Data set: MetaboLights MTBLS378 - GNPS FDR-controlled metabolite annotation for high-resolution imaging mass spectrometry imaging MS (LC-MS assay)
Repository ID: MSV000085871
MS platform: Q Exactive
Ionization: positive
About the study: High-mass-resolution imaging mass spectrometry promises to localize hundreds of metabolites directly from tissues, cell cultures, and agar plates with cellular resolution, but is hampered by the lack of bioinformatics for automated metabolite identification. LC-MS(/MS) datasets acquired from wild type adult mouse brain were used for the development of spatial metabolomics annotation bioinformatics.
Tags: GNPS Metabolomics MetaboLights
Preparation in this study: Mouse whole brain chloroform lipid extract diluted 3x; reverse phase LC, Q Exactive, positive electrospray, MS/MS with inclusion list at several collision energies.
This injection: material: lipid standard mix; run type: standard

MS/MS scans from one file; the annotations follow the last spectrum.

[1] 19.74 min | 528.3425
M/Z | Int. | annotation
71.0269 | 12 | 
120.9666 | 6 | 
408.3833 | 5 | C24H51NNaO2+
412.3547 | 5 | 
430.3660 | 100 | C26H49NNaO2+ (H3PO4 lost)
510.3312 | 4 | C26H50NNaO5P+ (H2O lost)
528.3431 | 72 | precursor
[2] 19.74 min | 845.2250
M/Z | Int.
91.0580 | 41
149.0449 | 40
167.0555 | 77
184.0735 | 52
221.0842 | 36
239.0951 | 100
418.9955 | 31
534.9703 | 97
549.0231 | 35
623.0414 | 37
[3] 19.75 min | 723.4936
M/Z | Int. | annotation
120.9664 | 16 | 
603.5348 | 42 | C37H72NaO4+
625.5169 | 100 | C39H70NaO4+ (H3PO4 lost)
723.4941 | 40 | precursor
[4] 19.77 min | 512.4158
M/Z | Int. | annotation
71.9822 | 24 | 
89.0606 | 28 | C4H9O2+
133.0861 | 54 | C6H13O3+
161.9049 | 5 | 
177.1129 | 28 | C8H17O4+
184.0732 | 5 | 
221.1389 | 5 | C10H21O5+
283.1765 | 6 | C12H27O7+
327.2017 | 100 | C14H31O8+
463.5330 | 5 | 
[5] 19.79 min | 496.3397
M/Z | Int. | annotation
71.0129 | 4 | C3H3O2+
104.1075 | 74 | C5H14NO+
133.0860 | 5 | 
184.0735 | 85 | 
283.1754 | 14 | 
478.3299 | 15 | C24H49NO6P+ (H2O lost)
496.3400 | 100 | precursor
[6] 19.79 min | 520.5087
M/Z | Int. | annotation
177.0547 | 12 | 
195.0647 | 2 | 
233.1175 | 3 | 
264.2687 | 9 | C18H34N+
280.2639 | 10 | C18H34NO+
502.4987 | 51 | C34H64NO+ (H2O lost)
520.5093 | 100 | precursor
[7] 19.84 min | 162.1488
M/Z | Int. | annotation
58.0661 | 5 | C3H8N+
78.0192 | 4 | 
86.0973 | 18 | C5H12N+ (C3H8O2 lost)
88.0768 | 3 | C4H10NO+ (C4H10O lost)
102.0922 | 5 | C5H12NO+ (C3H8O lost)
126.1282 | 12 | C8H16N+ (2 H2O lost)
127.1125 | 12 | C8H15O+ (H2O + NH3 lost)
144.1384 | 77 | C8H18NO+ (H2O lost)
162.1489 | 100 | precursor
[8] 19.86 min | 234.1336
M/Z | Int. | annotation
173.0813 | 14 | C8H13O4+ (C2H7NO lost)
199.0974 | 5 | C10H15O4+ (H2O + NH3 lost)
217.1073 | 100 | C10H17O5+ (NH3 lost)
[9] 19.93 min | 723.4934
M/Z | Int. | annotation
120.9665 | 18 | 
603.5350 | 45 | C37H72NaO4+
625.5170 | 100 | C39H70NaO4+ (H3PO4 lost)
723.4943 | 40 | precursor
[10] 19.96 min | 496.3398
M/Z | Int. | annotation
71.0363 | 7 | 
89.0603 | 4 | 
104.1075 | 71 | C5H14NO+
133.0861 | 5 | 
184.0735 | 81 | 
283.1757 | 14 | 
478.3282 | 15 | 
496.3398 | 100 | precursor
[11] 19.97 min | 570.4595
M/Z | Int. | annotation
89.0604 | 37 | C4H9O2+
102.0026 | 6 | 
133.0862 | 69 | C6H13O3+
154.0203 | 6 | 
177.1125 | 44 | C8H17O4+
177.9061 | 5 | 
184.0740 | 7 | 
221.1384 | 6 | C10H21O5+
331.0891 | 5 | 
371.2275 | 100 | C16H35O9+
[12] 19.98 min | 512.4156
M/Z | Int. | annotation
72.8826 | 7 | 
72.8860 | 4 | 
89.0603 | 35 | C4H9O2+
133.0860 | 55 | C6H13O3+
177.1125 | 20 | C8H17O4+
278.8850 | 4 | 
327.2013 | 100 | C14H31O8+
393.1158 | 6 | 
471.4720 | 5 | 
[13] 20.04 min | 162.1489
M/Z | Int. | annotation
76.0764 | 3 | C3H10NO+ (C5H10O lost)
86.0971 | 22 | C5H12N+ (C3H8O2 lost)
102.0922 | 9 | C5H12NO+ (C3H8O lost)
126.1284 | 12 | C8H16N+ (2 H2O lost)
127.1123 | 16 | C8H15O+ (H2O + NH3 lost)
144.1385 | 74 | C8H18NO+ (H2O lost)
162.1490 | 100 | precursor
[14] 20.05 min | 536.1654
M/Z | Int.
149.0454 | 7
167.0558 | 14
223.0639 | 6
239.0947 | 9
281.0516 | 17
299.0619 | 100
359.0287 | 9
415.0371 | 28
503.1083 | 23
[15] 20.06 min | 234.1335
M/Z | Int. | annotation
173.0812 | 13 | C8H13O4+ (C2H7NO lost)
217.1073 | 100 | C10H17O5+ (NH3 lost)
[16] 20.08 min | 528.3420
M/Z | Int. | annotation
71.0158 | 12 | 
120.9665 | 6 | 
408.3837 | 6 | C24H51NNaO2+
430.3659 | 100 | C26H49NNaO2+ (H3PO4 lost)
528.3429 | 79 | precursor
[17] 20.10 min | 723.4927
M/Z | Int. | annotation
120.9665 | 19 | 
603.5352 | 44 | C37H72NaO4+
625.5172 | 100 | C39H70NaO4+ (H3PO4 lost)
723.4943 | 41 | precursor
[18] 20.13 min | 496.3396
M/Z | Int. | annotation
89.0603 | 4 | 
104.1075 | 77 | C5H14NO+
133.0861 | 6 | 
184.0736 | 88 | 
283.1752 | 20 | 
478.3302 | 15 | C24H49NO6P+ (H2O lost)
496.3396 | 100 | precursor
[19] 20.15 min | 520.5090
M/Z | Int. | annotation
177.0547 | 11 | 
252.2685 | 6 | C17H34N+
264.2689 | 82 | C18H34N+
280.2635 | 8 | C18H34NO+
282.2795 | 12 | C18H36NO+
502.4991 | 45 | C34H64NO+ (H2O lost)
520.5095 | 100 | precursor
[20] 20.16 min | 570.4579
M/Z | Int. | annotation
83.0807 | 5 | 
89.0604 | 62 | C4H9O2+
133.0861 | 76 | C6H13O3+
177.1128 | 41 | C8H17O4+
184.0738 | 22 | 
184.1160 | 6 | 
257.2075 | 5 | 
327.2033 | 9 | C14H31O8+
350.7975 | 5 | 
371.2287 | 100 | C16H35O9+

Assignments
1 (528.3425): Lipid CerP 26:1;O2 (C26H52NO6P, [M+Na]+); chains and positions are not fixed.
2 (845.2250): No confident match or formula.
3 (723.4936): Likely formula C39H73O8P ([M+Na]+, ion C39H73NaO8P+). Class: Glycerophospholipids.
4 (512.4158): Likely formula C26H54O8 ([M+NH4]+, ion C26H58NO8+). (p = 0.94).
Chance of each structure for C26H54O8 [M+NH4]+: Dodecylheptaglycol, CCCCCCCCCCCCOCCOCCOCCOCCOCCOCCOCCO 0.13 | CCCCCCCCCCC(C)OCCOCCOCCOCCOCCOCCOCCO (in silico) 0.07 | CCCCCCCC(CCCC)OCCOCCOCCOCCOCCOCCOCCO 0.06 | none of these 0.74
5 (496.3397): [M+H]+ of LPC 16:0, C24H50NO7P (rule-based lipid annotation).
6 (520.5087): Composition C34H66NO2+; not identified further. (p = 1.00)
7 (162.1488): Composition C8H20NO2+; not identified further. (p = 0.99)
8 (234.1336): Composition C10H20NO5+; not identified further. (p = 1.00)
9 (723.4934): Likely formula C39H73O8P ([M+Na]+, ion C39H73NaO8P+). Class: Glycerophospholipids.
10 (496.3398): [M+H]+ of LPC 16:0, C24H50NO7P (rule-based lipid annotation).
11 (570.4595): Likely formula C29H60O9 ([M+NH4]+, ion C29H64NO9+).
Chance of each structure for C29H60O9 [M+NH4]+: CCCCCCCCCCCC(C)OCCOCCOCCOCCOCCOCCOCCOCCO 0.23 | CCCCCCCCCCCCCOCCOCCOCCOCCOCCOCCOCCOCCO 0.06 | CCCCCCC(CCCCCC)OCCOCCOCCOCCOCCOCCOCCOCCO (in silico) 0.03 | none of these 0.68
12 (512.4156): Likely formula C26H54O8 ([M+NH4]+, ion C26H58NO8+).
Chance of each structure for C26H54O8 [M+NH4]+: Dodecylheptaglycol, CCCCCCCCCCCCOCCOCCOCCOCCOCCOCCOCCO 0.30 | CCCCCCCCCCC(C)OCCOCCOCCOCCOCCOCCOCCO (in silico) 0.05 | none of these 0.65
13 (162.1489): Composition C8H20NO2+; not identified further. (p = 0.99)
14 (536.1654): Unknown.
15 (234.1335): Lactone G (AA-DEG), O=C1CCCCC(=O)OCCOCCO1 or a close isomer (C10H16O5, [M+NH4]+). (p = 0.94).
Chance of each structure for C10H16O5 [M+NH4]+: Lactone G (AA-DEG), O=C1CCCCC(=O)OCCOCCO1 0.46 | none of these 0.54
16 (528.3420): Lipid CerP 26:1;O2 (C26H52NO6P, [M+Na]+); chains and positions are not fixed. (p = 0.95)
17 (723.4927): Likely formula C39H73O8P ([M+Na]+, ion C39H73NaO8P+). (p = 0.97)
18 (496.3396): Fragments are those of a lysophosphatidylcholine. Mass fits LPC 16:0, C24H50NO7P, as [M+H]+.
19 (520.5090): Composition C34H66NO2+; not identified further. (p = 1.00)
20 (570.4579): Likely formula C29H60O9 ([M+NH4]+, ion C29H64NO9+).
Chance of each structure for C29H60O9 [M+NH4]+: CCCCCCCCCCCC(C)OCCOCCOCCOCCOCCOCCOCCOCCO 0.23 | CCCCCCCCCCCCCOCCOCCOCCOCCOCCOCCOCCOCCO 0.06 | CCCCCCC(CCCCCC)OCCOCCOCCOCCOCCOCCOCCOCCO (in silico) 0.03 | none of these 0.68
